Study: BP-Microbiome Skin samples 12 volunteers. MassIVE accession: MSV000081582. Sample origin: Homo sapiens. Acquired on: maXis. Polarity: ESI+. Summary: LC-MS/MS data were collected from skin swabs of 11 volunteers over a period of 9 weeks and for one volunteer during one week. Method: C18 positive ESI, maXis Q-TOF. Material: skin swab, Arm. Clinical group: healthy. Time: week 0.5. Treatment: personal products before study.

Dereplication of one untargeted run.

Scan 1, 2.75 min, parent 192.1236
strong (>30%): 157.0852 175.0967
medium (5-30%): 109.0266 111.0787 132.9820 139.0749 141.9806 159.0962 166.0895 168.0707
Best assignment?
Composition C8H18NO4+; not identified further.
Peak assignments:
- 139.0749: C8H11O2+ (loss of 2 H2O + NH3)
- 157.0852: C8H13O3+ (loss of H2O + NH3)
- 175.0967: C8H15O4+ (loss of NH3)

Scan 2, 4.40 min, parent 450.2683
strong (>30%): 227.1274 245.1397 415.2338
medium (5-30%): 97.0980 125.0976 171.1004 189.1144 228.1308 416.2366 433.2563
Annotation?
Composition C21H40NO9+; not identified further. Likely class: Glycerolipids.
Peak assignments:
- 171.1004: C9H15O3+
- 227.1274: C12H19O4+
- 245.1397: C12H21O5+
- 415.2338: C21H35O8+ (loss of H2O + NH3)

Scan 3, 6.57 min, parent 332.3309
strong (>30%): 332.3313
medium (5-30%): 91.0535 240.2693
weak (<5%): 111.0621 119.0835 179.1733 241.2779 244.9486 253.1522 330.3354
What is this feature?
Benzyl-dimethyl-tetradecylammonium, CCCCCCCCCCCCCC[N+](C)(C)Cc1ccccc1 or a close isomer (C23H42N, [M]+). Likely class: Benzene and substituted derivatives.
Structure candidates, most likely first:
- 0.44 Benzyl-dimethyl-tetradecylammonium, CCCCCCCCCCCCCC[N+](C)(C)Cc1ccccc1 as [M]+
- 0.05 N-benzylhexadecan-1-amine, CCCCCCCCCCCCCCCCNCc1ccccc1 as [M+H]+
- 0.05 Piptamine(antibiotic), CCCCCCCCCCCCCCCN(C)Cc1ccccc1 as [M+H]+
- 0.46 not listed
Peak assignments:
- 91.0535: C7H7+
- 240.2693: C16H34N+ (loss of C7H8)
- 332.3313: precursor

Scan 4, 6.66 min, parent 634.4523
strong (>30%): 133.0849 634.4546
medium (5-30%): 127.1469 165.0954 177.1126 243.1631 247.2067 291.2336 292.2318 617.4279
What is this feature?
Composition C33H64NO10+; not identified further.
Peak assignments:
- 127.1469: C9H19+
- 133.0849: C6H13O3+
- 177.1126: C8H17O4+
- 247.2067: C17H27O+
- 291.2336: C19H31O2+
- 617.4279: C33H61O10+ (loss of NH3)
- 634.4546: precursor

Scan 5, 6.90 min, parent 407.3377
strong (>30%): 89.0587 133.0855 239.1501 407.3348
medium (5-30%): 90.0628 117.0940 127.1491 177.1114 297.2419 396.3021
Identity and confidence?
Composition C22H47O6+; not identified further. Likely class: Organooxygen compounds. Possibly formed in the source.
Peak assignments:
- 127.1491: C9H19+
- 239.1501: C10H23O6+
- 407.3348: precursor

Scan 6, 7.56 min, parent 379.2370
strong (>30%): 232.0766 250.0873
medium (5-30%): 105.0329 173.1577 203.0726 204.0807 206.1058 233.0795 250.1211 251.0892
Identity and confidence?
Formula C24H27NO2, ion [M+NH4]+. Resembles Octocrylene (CCCCC(CC)COC(=O)C(C#N)=C(c1ccccc1)c1ccccc1) but not peak for peak; possibly an isomer. Compound class: Benzenoids / Benzene and substituted derivatives.
Peak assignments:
- 105.0329: C7H5O+
- 204.0807: C15H10N+
- 250.0873: C16H12NO2+
